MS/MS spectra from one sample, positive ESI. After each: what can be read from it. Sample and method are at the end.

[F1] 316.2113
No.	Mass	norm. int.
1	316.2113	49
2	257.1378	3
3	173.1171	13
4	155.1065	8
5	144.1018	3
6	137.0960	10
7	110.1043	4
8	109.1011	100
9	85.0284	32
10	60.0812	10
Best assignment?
The ion is C16H30NO5+. Class: Fatty Acyls. (p = 1.00). It comes off at 2.5 min.
Peaks:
60.0812: C3H10N+
85.0284: C4H5O2+
109.1011: C8H13+
137.0960: C9H13O+ loss of C7H17NO4
155.1065: C9H15O2+ loss of C7H15NO3
173.1171: C9H17O3+ loss of C7H13NO2
316.2113: precursor

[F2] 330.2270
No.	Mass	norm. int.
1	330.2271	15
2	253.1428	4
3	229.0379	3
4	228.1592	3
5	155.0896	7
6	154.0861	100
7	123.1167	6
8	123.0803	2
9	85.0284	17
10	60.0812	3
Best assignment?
The ion is C17H32NO5+. Class: Fatty Acyls. (p = 0.95). It comes off at 2.3 min.
Peaks:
85.0284: C4H5O2+
123.1167: C9H15+
154.0861: C8H12NO2+ loss of C9H20O3
330.2271: precursor

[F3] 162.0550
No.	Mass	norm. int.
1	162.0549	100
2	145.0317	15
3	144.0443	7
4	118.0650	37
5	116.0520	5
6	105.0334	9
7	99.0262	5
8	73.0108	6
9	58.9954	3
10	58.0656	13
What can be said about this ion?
Likely formula C9H7NO2 ([M+H]+, ion C9H8NO2+). Class: Indoles and derivatives. (p = 0.96). It comes off at 2.3 min.
Peaks:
105.0334: C7H5O+ loss of C2H3NO
118.0650: C8H8N+ loss of CO2
144.0443: C9H6NO+ loss of H2O
162.0549: precursor

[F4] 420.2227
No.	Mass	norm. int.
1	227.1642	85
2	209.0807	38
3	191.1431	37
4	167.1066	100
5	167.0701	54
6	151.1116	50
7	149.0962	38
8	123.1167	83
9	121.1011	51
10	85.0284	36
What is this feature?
Likely formula C19H30O9 ([M+NH4]+, ion C19H34NO9+). (p = 0.94). It comes off at 2.4 min.
Peaks:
85.0284: C4H5O2+
121.1011: C9H13+
123.1167: C9H15+
149.0962: C10H13O+
151.1116: C10H15O+
167.0701: C9H11O3+
167.1066: C10H15O2+
191.1431: C13H19O+
209.0807: C11H13O4+
227.1642: C13H23O3+ loss of C6H11NO6

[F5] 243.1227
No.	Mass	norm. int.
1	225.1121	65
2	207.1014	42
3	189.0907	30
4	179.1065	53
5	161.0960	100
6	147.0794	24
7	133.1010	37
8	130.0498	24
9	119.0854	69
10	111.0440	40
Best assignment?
The ion is C12H19O5+. (p = 1.00). It comes off at 2.4 min.
Peaks:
111.0440: C6H7O2+ loss of C6H12O3
119.0854: C9H11+ loss of C3H8O5
133.1010: C10H13+ loss of C2H6O5
147.0794: C10H11O+ loss of C2H8O4
161.0960: C11H13O+ loss of CH6O4
179.1065: C11H15O2+ loss of CH2O2 + H2O
189.0907: C12H13O2+ loss of 3 H2O
207.1014: C12H15O3+ loss of 2 H2O
225.1121: C12H17O4+ loss of H2O

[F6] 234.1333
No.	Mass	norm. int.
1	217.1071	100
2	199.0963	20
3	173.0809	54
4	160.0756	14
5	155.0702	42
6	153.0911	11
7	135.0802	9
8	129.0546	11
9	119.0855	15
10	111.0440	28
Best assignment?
The ion is C10H20NO5+. (p = 1.00). It comes off at 2.7 min.
Peaks:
111.0440: C6H7O2+ loss of C4H13NO3
119.0855: C9H11+ loss of CH9NO5
129.0546: C6H9O3+ loss of C4H11NO2
135.0802: C9H11O+ loss of CH9NO4
153.0911: C9H13O2+ loss of CH7NO3
155.0702: C8H11O3+ loss of C2H9NO2
173.0809: C8H13O4+ loss of C2H7NO
199.0963: C10H15O4+ loss of H2O + NH3
217.1071: C10H17O5+ loss of NH3

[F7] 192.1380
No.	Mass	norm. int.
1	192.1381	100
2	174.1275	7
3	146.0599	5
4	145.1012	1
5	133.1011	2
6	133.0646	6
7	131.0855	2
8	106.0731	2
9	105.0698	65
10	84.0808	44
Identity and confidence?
The ion is C12H18NO+. (p = 0.99). It comes off at 2.3 min.
Peaks:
84.0808: C5H10N+ loss of C7H8O
105.0698: C8H9+ loss of C4H9NO
133.0646: C9H9O+ loss of C3H9N
174.1275: C12H16N+ loss of H2O
192.1381: precursor

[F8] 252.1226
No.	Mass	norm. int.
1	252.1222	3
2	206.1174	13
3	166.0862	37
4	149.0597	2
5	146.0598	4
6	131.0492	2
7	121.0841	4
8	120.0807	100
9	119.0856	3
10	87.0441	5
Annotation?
Likely formula C13H17NO4 ([M+H]+, ion C13H18NO4+). Class: Carboxylic acids and derivatives. (p = 0.99). It comes off at 2.6 min.
Peaks:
87.0441: C4H7O2+ loss of C9H11NO2
120.0807: C8H10N+ loss of C5H8O4
166.0862: C9H12NO2+ loss of C4H6O2
206.1174: C12H16NO2+ loss of CH2O2
252.1222: precursor

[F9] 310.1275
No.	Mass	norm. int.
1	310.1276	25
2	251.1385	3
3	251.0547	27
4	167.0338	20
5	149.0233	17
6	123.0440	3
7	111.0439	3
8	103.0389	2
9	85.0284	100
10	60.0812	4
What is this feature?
The ion is C15H20NO6+. (p = 0.94). It comes off at 2.3 min.
Peaks:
85.0284: C4H5O2+
149.0233: C8H5O3+ loss of C7H15NO3
167.0338: C8H7O4+ loss of C7H13NO2
251.0547: C12H11O6+ loss of C3H9N
310.1276: precursor

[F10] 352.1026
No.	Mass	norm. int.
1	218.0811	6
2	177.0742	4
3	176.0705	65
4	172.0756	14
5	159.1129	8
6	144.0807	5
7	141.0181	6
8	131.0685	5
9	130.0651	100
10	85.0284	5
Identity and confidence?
Likely formula C16H17NO8 ([M+H]+, ion C16H18NO8+). (p = 1.00). It comes off at 2.5 min.
Chance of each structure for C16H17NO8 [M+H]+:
O=C(O)Cc1cn(C2OC(C(=O)O)C(O)C(O)C2O)c2ccccc12 (in silico): 0.19
Indolylacetylglucuronide, O=C(Cc1c[nH]c2ccccc12)OC1OC(C(=O)O)C(O)C(O)C1O: 0.04
other: 0.77
Peaks:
85.0284: C4H5O2+
130.0651: C9H8N+
141.0181: C6H5O4+
144.0807: C10H10N+
172.0756: C11H10NO+ loss of C5H8O7
176.0705: C10H10NO2+ loss of C6H8O6
218.0811: C12H12NO3+ loss of C4H6O5

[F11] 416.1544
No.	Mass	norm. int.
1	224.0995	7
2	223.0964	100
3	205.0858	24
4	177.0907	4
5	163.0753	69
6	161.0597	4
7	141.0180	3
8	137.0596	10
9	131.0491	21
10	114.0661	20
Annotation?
Likely formula C18H22O10 ([M+NH4]+, ion C18H26NO10+). Class: Organooxygen compounds. (p = 0.99). It comes off at 2.3 min.
Chance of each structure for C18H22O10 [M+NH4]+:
COc1cc(CC2CCC(=O)O2)ccc1OC1OC(C(=O)O)C(O)C(O)C1O: 0.25
COc1ccc(CC2CCC(=O)O2)cc1OC1OC(C(=O)O)C(O)C(O)C1O: 0.07
other: 0.68
Peaks:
131.0491: C9H7O+
137.0596: C8H9O2+
161.0597: C10H9O2+
163.0753: C10H11O2+
177.0907: C11H13O2+
205.0858: C12H13O3+
223.0964: C12H15O4+ loss of C6H11NO6

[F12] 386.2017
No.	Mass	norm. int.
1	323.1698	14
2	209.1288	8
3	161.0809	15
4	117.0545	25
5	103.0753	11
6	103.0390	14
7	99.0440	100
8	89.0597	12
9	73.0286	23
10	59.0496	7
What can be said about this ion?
Likely formula C15H28O10 ([M+NH4]+, ion C15H32NO10+). Class: Carboxylic acids and derivatives. (p = 0.93). It comes off at 2.5 min.
Peaks:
59.0496: C3H7O+
73.0286: C3H5O2+
89.0597: C4H9O2+
99.0440: C5H7O2+
103.0390: C4H7O3+
103.0753: C5H11O2+
117.0545: C5H9O3+
161.0809: C7H13O4+
323.1698: C14H27O8+ loss of CH5NO2

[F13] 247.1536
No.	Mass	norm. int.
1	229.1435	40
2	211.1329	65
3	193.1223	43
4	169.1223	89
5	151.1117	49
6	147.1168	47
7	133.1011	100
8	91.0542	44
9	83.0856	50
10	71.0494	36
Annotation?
Level 4: C12H22O5 | [M+H]+. It comes off at 2.6 min.
Peaks:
71.0494: C4H7O+ loss of C8H16O4
83.0856: C6H11+ loss of C6H12O5
91.0542: C7H7+ loss of C5H16O5
133.1011: C10H13+ loss of C2H10O5
147.1168: C11H15+ loss of CH8O5
151.1117: C10H15O+ loss of C2H8O4
169.1223: C10H17O2+ loss of C2H6O3
193.1223: C12H17O2+ loss of 3 H2O
211.1329: C12H19O3+ loss of 2 H2O
229.1435: C12H21O4+ loss of H2O

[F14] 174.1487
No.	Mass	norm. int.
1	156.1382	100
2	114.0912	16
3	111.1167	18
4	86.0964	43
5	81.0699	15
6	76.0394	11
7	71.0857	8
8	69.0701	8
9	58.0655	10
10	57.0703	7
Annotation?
Likely formula C9H19NO2 ([M+H]+, ion C9H20NO2+). (p = 0.84). It comes off at 2.3 min.
Peaks:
57.0703: C4H9+ loss of C5H11NO2
58.0655: C3H8N+ loss of C6H12O2
69.0701: C5H9+ loss of C4H11NO2
71.0857: C5H11+ loss of C4H9NO2
76.0394: C2H6NO2+ loss of C7H14
81.0699: C6H9+ loss of C3H11NO2
86.0964: C5H12N+ loss of C4H8O2
111.1167: C8H15+ loss of CH5NO2
114.0912: C6H12NO+ loss of C3H8O
156.1382: C9H18NO+ loss of H2O

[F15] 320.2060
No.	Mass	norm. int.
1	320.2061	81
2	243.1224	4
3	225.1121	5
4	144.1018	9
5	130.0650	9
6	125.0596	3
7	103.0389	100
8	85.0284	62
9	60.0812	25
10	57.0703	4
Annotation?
CAR 8:0;O2, C15H29NO6, [M+H]+; acylcarnitine by its class-specific fragments. It comes off at 2.6 min.
Peaks:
60.0812: C3H10N+
85.0284: C4H5O2+
103.0389: C4H7O3+
130.0650: C9H8N+ loss of C6H22O6
144.1018: C7H14NO2+ loss of C8H16O4
225.1121: C12H17O4+ loss of C3H13NO2
243.1224: C12H19O5+ loss of C3H11NO
320.2061: precursor

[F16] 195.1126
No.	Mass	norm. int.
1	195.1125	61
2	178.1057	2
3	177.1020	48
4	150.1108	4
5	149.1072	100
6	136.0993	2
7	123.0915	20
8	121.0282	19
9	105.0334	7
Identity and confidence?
The ion is C10H15N2O2+. (p = 0.99). It comes off at 2.4 min.
Chance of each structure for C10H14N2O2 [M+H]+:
3-ethyl-4-(1H-imidazol-5-ylmethyl)oxolan-2-one, CCC1C(=O)OCC1Cc1cnc[nH]1: 0.11
Laccarin, CC(O)=C1C(O)=NC2C1=NCCC2C: 0.07
3-(4,5,6,7-tetrahydro-1H-benzimidazol-2-yl)propanoic acid, O=C(O)CCc1nc2c([nH]1)CCCC2: 0.04
other: 0.78
Peaks:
105.0334: C7H5O+ loss of C3H10N2O
121.0282: C7H5O2+ loss of C3H10N2
123.0915: C7H11N2+ loss of C3H4O2
149.1072: C9H13N2+ loss of CH2O2
177.1020: C10H13N2O+ loss of H2O
195.1125: precursor

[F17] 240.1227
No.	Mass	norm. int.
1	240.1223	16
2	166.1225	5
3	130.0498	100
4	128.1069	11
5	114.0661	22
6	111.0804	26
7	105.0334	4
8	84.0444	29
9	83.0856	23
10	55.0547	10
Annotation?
Level 3: related to the [M+H]+ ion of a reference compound, CCCCC=CC(=O)NC(CCC(N)=O)C(=O)O, with -H3N (-17.0265 Da). 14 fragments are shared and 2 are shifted. That gives C12H18NO4+. The scaffold is a hypothesis. It comes off at 2.6 min.
Peaks:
55.0547: C4H7+ loss of C8H11NO4
83.0856: C6H11+ loss of C6H7NO4
84.0444: C4H6NO+ loss of C8H12O3
111.0804: C7H11O+ loss of C5H7NO3
128.1069: C7H14NO+ loss of C5H4O3
130.0498: C5H8NO3+ loss of C7H10O
166.1225: C10H16NO+ loss of C2H2O3
240.1223: precursor

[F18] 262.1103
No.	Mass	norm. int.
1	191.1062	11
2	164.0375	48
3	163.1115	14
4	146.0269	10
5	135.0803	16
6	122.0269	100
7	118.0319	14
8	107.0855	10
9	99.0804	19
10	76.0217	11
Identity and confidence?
The ion is C11H20NO4S+. Class: Carboxylic acids and derivatives. (p = 0.99). It comes off at 2.4 min.
Peaks:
76.0217: C2H6NS+ loss of C9H14O4
99.0804: C6H11O+ loss of C5H9NO3S
107.0855: C8H11+ loss of C3H9NO4S
118.0319: C4H8NOS+ loss of C7H12O3
122.0269: C3H8NO2S+ loss of C8H12O2
135.0803: C9H11O+ loss of C2H9NO3S
146.0269: C5H8NO2S+ loss of C6H12O2
163.1115: C11H15O+ loss of H5NO3S
164.0375: C5H10NO3S+ loss of C6H10O

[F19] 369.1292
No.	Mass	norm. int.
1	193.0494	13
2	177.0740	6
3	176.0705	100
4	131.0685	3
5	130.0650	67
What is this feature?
Likely formula C16H17NO8 ([M+NH4]+, ion C16H21N2O8+). (p = 0.99). It comes off at 2.5 min.
Chance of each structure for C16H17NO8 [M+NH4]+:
O=C(O)Cc1cn(C2OC(C(=O)O)C(O)C(O)C2O)c2ccccc12 (in silico): 0.13
Indolylacetylglucuronide, O=C(Cc1c[nH]c2ccccc12)OC1OC(C(=O)O)C(O)C(O)C1O: 0.05
other: 0.82
Peaks:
130.0650: C9H8N+
176.0705: C10H10NO2+ loss of C6H11NO6
193.0494: C10H9O4+ loss of C6H12N2O4

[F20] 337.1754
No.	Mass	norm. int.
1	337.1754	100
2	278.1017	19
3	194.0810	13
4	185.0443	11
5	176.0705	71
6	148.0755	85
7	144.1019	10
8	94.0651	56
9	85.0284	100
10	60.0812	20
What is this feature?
Likely formula C17H24N2O5 ([M+H]+, ion C17H25N2O5+). (p = 0.90). It comes off at 2.6 min.
Chance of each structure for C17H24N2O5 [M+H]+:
C[N+](C)(C)CC(CC(=O)[O-])OC(=O)CCC(=O)Nc1ccccc1 (in silico): 0.22
other: 0.78
Peaks:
60.0812: C3H10N+
85.0284: C4H5O2+
94.0651: C6H8N+
144.1019: C7H14NO2+ loss of C10H11NO3
148.0755: C9H10NO+ loss of C8H15NO4
176.0705: C10H10NO2+ loss of C7H15NO3
185.0443: C8H9O5+ loss of C9H16N2
194.0810: C10H12NO3+ loss of C7H13NO2
278.1017: C14H16NO5+ loss of C3H9N
337.1754: precursor

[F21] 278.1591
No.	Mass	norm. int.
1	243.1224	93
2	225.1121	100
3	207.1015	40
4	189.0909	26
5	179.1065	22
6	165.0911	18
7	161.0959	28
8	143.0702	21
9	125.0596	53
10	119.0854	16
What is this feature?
Likely formula C12H20O6 ([M+NH4]+, ion C12H24NO6+). (p = 0.99). It comes off at 2.5 min.
Peaks:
119.0854: C9H11+ loss of C3H13NO6
125.0596: C7H9O2+ loss of C5H15NO4
143.0702: C7H11O3+ loss of C5H13NO3
161.0959: C11H13O+ loss of CH11NO5
165.0911: C10H13O2+ loss of C2H11NO4
179.1065: C11H15O2+ loss of CH9NO4
189.0909: C12H13O2+ loss of H11NO4
207.1015: C12H15O3+ loss of H9NO3
225.1121: C12H17O4+ loss of 2 H2O + NH3
243.1224: C12H19O5+ loss of H2O + NH3

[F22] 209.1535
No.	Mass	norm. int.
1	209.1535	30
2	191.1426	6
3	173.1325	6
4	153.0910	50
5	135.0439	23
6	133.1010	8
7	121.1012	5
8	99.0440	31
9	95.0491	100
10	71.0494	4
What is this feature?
The ion is C13H21O2+. (p = 1.00). It comes off at 2.7 min.
Peaks:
71.0494: C4H7O+ loss of C9H14O
95.0491: C6H7O+ loss of C7H14O
99.0440: C5H7O2+ loss of C8H14
121.1012: C9H13+ loss of C4H8O2
133.1010: C10H13+ loss of C3H8O2
153.0910: C9H13O2+ loss of C4H8
173.1325: C13H17+ loss of 2 H2O
191.1426: C13H19O+ loss of H2O
209.1535: precursor

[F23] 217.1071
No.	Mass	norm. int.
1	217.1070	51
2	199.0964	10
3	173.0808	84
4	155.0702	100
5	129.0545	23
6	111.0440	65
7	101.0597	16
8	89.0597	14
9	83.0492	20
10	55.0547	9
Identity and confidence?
The ion is C10H17O5+. (p = 0.99). It comes off at 2.6 min.
Peaks:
55.0547: C4H7+ loss of C6H10O5
83.0492: C5H7O+ loss of C5H10O4
89.0597: C4H9O2+ loss of C6H8O3
101.0597: C5H9O2+ loss of C5H8O3
111.0440: C6H7O2+ loss of C4H10O3
129.0545: C6H9O3+ loss of C4H8O2
155.0702: C8H11O3+ loss of C2H6O2
173.0808: C8H13O4+ loss of C2H4O
199.0964: C10H15O4+ loss of H2O
217.1070: precursor

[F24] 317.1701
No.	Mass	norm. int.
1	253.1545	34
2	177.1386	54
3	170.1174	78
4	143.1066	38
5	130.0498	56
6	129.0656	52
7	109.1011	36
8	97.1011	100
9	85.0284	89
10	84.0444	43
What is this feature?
Likely formula C14H24N2O6 ([M+H]+, ion C14H25N2O6+). Class: Carboxylic acids and derivatives. (p = 0.99). It comes off at 2.4 min.
Peaks:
84.0444: C4H6NO+
85.0284: C4H5O2+
97.1011: C7H13+
109.1011: C8H13+
129.0656: C5H9N2O2+ loss of C9H16O4
130.0498: C5H8NO3+ loss of C9H17NO3
143.1066: C8H15O2+ loss of C6H10N2O4
170.1174: C9H16NO2+ loss of C5H9NO4
177.1386: C11H17N2+ loss of C3H8O6
253.1545: C13H21N2O3+ loss of CH2O2 + H2O

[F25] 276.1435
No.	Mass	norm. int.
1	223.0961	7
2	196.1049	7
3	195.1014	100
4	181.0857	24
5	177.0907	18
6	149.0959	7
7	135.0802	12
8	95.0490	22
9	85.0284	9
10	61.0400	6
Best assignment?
Likely formula C12H18O6 ([M+NH4]+, ion C12H22NO6+). (p = 0.91). It comes off at 2.4 min.
Peaks:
85.0284: C4H5O2+ loss of C8H17NO4
95.0490: C6H7O+ loss of C6H15NO5
135.0802: C9H11O+ loss of C3H11NO5
149.0959: C10H13O+ loss of C2H9NO5
177.0907: C11H13O2+ loss of CH9NO4
181.0857: C10H13O3+ loss of C2H9NO3
195.1014: C11H15O3+ loss of CH7NO3
223.0961: C12H15O4+ loss of 2 H2O + NH3

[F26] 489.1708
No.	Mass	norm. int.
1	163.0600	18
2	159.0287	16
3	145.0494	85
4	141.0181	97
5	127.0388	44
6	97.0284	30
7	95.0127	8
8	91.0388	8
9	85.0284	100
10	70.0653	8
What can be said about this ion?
Likely formula C20H25NO12 ([M+NH4]+, ion C20H29N2O12+). Class: Organooxygen compounds. (p = 0.99). It comes off at 2.4 min.
Peaks:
70.0653: C4H8N+
85.0284: C4H5O2+
91.0388: C3H7O3+
95.0127: C5H3O2+
97.0284: C5H5O2+
127.0388: C6H7O3+
141.0181: C6H5O4+
145.0494: C6H9O4+
159.0287: C6H7O5+
163.0600: C6H11O5+

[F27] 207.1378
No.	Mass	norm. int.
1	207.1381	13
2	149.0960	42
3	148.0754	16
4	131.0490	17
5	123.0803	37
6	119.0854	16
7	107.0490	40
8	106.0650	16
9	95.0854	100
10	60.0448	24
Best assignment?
The ion is C13H19O2+. (p = 1.00). It comes off at 2.3 min.
Peaks:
95.0854: C7H11+ loss of C6H8O2
107.0490: C7H7O+ loss of C6H12O
119.0854: C9H11+ loss of C4H8O2
123.0803: C8H11O+ loss of C5H8O
149.0960: C10H13O+ loss of C3H6O
207.1381: precursor

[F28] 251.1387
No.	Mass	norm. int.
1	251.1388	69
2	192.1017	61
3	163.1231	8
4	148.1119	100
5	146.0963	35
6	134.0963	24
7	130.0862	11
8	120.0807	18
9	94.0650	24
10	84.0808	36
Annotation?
The ion is C13H19N2O3+. (p = 0.96). It comes off at 2.3 min.
Peaks:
84.0808: C5H10N+ loss of C8H9NO3
94.0650: C6H8N+ loss of C7H11NO3
120.0807: C8H10N+ loss of C5H9NO3
130.0862: C6H12NO2+ loss of C7H7NO
134.0963: C9H12N+ loss of C4H7NO3
146.0963: C10H12N+ loss of C3H7NO3
148.1119: C10H14N+ loss of C3H5NO3
163.1231: C10H15N2+ loss of C3H4O3
192.1017: C11H14NO2+ loss of C2H5NO
251.1388: precursor

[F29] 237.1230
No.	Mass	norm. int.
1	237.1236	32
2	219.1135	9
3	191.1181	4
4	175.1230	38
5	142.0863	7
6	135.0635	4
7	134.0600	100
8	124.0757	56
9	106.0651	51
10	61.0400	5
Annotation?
Likely formula C12H16N2O3 ([M+H]+, ion C12H17N2O3+). (p = 0.81). It comes off at 2.6 min.
Peaks:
106.0651: C7H8N+ loss of C5H9NO3
124.0757: C7H10NO+ loss of C5H7NO2
134.0600: C8H8NO+ loss of C4H9NO2
142.0863: C7H12NO2+ loss of C5H5NO
175.1230: C11H15N2+ loss of CH2O3
191.1181: C11H15N2O+ loss of CH2O2
219.1135: C12H15N2O2+ loss of H2O
237.1236: precursor

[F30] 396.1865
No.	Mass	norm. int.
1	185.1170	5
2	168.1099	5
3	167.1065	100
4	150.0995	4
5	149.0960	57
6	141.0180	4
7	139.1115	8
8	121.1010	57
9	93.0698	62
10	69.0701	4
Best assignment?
Level 3: related to the [M+NH4]+ ion of [(2S,3R,4S,5S,6R)-3,4,5-trihydroxy-6-(hydroxymethyl)oxan-2-yl] (2E,6E)-8-hydroxy-2,6-dimethylocta-2,6-dienoate, CC(=CCO)CCC=C(C)C(=O)OC1OC(CO)C(O)C(O)C1O, with +O2 (+31.9898 Da). (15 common, 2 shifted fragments) Formula C16H26O10, [M+NH4]+. Most simply two more oxygens, position undetermined. The link is tentative. It comes off at 2.3 min.
Peaks:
93.0698: C7H9+
121.1010: C9H13+
139.1115: C9H15O+
141.0180: C6H5O4+
149.0960: C10H13O+
167.1065: C10H15O2+
185.1170: C10H17O3+

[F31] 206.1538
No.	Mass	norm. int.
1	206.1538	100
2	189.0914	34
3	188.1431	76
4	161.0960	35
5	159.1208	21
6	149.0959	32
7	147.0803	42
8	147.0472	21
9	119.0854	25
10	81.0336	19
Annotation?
The ion is C13H20NO+. (p = 0.97). It comes off at 2.5 min.
Peaks:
81.0336: C5H5O+ loss of C8H15N
119.0854: C9H11+ loss of C4H9NO
147.0803: C10H11O+ loss of C3H9N
149.0959: C10H13O+ loss of C3H7N
161.0960: C11H13O+ loss of C2H7N
188.1431: C13H18N+ loss of H2O
206.1538: precursor

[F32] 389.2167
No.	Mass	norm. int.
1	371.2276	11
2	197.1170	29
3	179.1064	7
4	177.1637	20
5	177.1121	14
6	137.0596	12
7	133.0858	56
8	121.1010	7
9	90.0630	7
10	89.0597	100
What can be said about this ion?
Likely formula C19H32O8 ([M+H]+, ion C19H33O8+). (p = 0.93). It comes off at 2.4 min.
Peaks:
89.0597: C4H9O2+
121.1010: C9H13+
133.0858: C6H13O3+
137.0596: C8H9O2+
177.1121: C8H17O4+
177.1637: C13H21+
179.1064: C11H15O2+
197.1170: C11H17O3+ loss of C8H16O5

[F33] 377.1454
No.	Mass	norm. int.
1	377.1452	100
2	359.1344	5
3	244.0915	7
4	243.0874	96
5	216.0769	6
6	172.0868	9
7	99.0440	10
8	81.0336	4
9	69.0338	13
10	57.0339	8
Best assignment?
[M+H]+ of Riboflavin (C17H20N4O6); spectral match. Cc1cc2nc3c(=O)[nH]c(=O)nc-3n(CC(O)C(O)C(O)CO)c2cc1C. Compound class: Organoheterocyclic compounds / Pteridines and derivatives. It comes off at 2.5 min.
Peaks:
57.0339: C3H5O+
69.0338: C4H5O+
81.0336: C5H5O+
99.0440: C5H7O2+
172.0868: C10H10N3+
216.0769: C11H10N3O2+ loss of C6H11NO4
243.0874: C12H11N4O2+ (*n1c2nc(=O)[nH]c(=O)c-2nc2cc(C)c(C)cc21)
359.1344: C17H19N4O5+ loss of H2O
377.1452: precursor

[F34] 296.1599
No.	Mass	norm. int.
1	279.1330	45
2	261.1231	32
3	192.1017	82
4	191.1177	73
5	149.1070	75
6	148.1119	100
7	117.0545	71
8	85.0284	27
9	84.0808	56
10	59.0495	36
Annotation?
The ion is C14H22N3O4+. Class: Carboxylic acids and derivatives. (p = 0.94). It comes off at 2.6 min.
Peaks:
59.0495: C3H7O+
84.0808: C5H10N+
85.0284: C4H5O2+
117.0545: C5H9O3+ loss of C9H13N3O
148.1119: C10H14N+ loss of C4H8N2O4
149.1070: C9H13N2+ loss of C5H9NO4
191.1177: C11H15N2O+ loss of C3H7NO3
192.1017: C11H14NO2+ loss of C3H8N2O2
261.1231: C14H17N2O3+ loss of H2O + NH3
279.1330: C14H19N2O4+ loss of NH3

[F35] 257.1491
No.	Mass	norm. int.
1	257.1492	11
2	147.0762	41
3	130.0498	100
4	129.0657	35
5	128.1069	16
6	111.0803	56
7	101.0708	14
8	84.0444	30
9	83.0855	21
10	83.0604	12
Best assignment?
Likely formula C12H20N2O4 ([M+H]+, ion C12H21N2O4+). Class: Carboxylic acids and derivatives. (p = 0.74). It comes off at 2.5 min.
Chance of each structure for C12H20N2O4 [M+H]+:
N(2)-[(2E)-3-methylhex-2-enoyl]-glutamine, CCCC(C)=CC(=O)NC(CCC(N)=O)C(=O)O: 0.17
5-amino-2-(hept-2-enoylamino)-5-oxopentanoic acid, CCCCC=CC(=O)NC(CCC(N)=O)C(=O)O (in silico): 0.06
other: 0.77
Peaks:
83.0604: C4H7N2+ loss of C8H14O4
83.0855: C6H11+ loss of C6H10N2O4
84.0444: C4H6NO+ loss of C8H15NO3
101.0708: C4H9N2O+ loss of C8H12O3
111.0803: C7H11O+ loss of C5H10N2O3
128.1069: C7H14NO+ loss of C5H7NO3
129.0657: C5H9N2O2+ loss of C7H12O2
130.0498: C5H8NO3+ loss of C7H13NO
147.0762: C5H11N2O3+ loss of C7H10O
257.1492: precursor

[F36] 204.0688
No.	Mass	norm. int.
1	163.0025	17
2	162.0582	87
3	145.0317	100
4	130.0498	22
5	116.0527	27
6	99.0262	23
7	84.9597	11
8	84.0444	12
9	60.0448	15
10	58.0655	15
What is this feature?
The ion is C8H14NO3S+. Class: Carboxylic acids and derivatives. (p = 1.00). It comes off at 2.3 min.
Peaks:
58.0655: C3H8N+ loss of C5H6O3S
60.0448: C2H6NO+ loss of C6H8O2S
84.0444: C4H6NO+ loss of C4H8O2S
99.0262: C5H7S+ loss of C3H7NO3
116.0527: C5H10NS+ loss of C3H4O3
130.0498: C5H8NO3+ loss of C3H6S
145.0317: C6H9O2S+ loss of C2H5NO
162.0582: C6H12NO2S+ loss of C2H2O

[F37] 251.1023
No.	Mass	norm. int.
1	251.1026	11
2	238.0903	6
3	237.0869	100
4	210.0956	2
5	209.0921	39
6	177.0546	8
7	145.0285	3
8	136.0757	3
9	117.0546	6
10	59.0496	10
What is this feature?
Likely formula C12H14N2O4 ([M+H]+, ion C12H15N2O4+). (p = 0.75). It comes off at 2.5 min.
Peaks:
59.0496: C3H7O+ loss of C9H8N2O3
117.0546: C5H9O3+ loss of C7H6N2O
177.0546: C10H9O3+ loss of C2H6N2O
209.0921: C10H13N2O3+ loss of C2H2O
237.0869: C11H13N2O4+ loss of CH2
251.1026: precursor

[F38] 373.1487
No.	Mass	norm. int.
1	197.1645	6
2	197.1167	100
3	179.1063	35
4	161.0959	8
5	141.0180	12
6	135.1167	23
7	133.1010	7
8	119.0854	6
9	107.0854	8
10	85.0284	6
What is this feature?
Likely formula C17H24O9 ([M+H]+, ion C17H25O9+). (p = 0.99). It comes off at 2.4 min.
Chance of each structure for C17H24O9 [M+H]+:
CC1(C)CC(OC2OC(C(=O)O)C(O)C(O)C2O)CC2(C)OC(=O)C=C12 (in silico): 0.18
other: 0.82
Peaks:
85.0284: C4H5O2+
107.0854: C8H11+
119.0854: C9H11+
133.1010: C10H13+
135.1167: C10H15+
141.0180: C6H5O4+
161.0959: C11H13O+
179.1063: C11H15O2+ loss of C6H10O7
197.1167: C11H17O3+ loss of C6H8O6

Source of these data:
Organism or sample type: Homo sapiens
Acquired on: Q Exactive
Preparation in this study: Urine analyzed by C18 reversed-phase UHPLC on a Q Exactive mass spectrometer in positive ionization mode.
Material: urine
Clinical group: type 1 diabetes
Method: C18 RP-UHPLC positive mode, Q Exactive
Title: SEED Grants - - Urine
MassIVE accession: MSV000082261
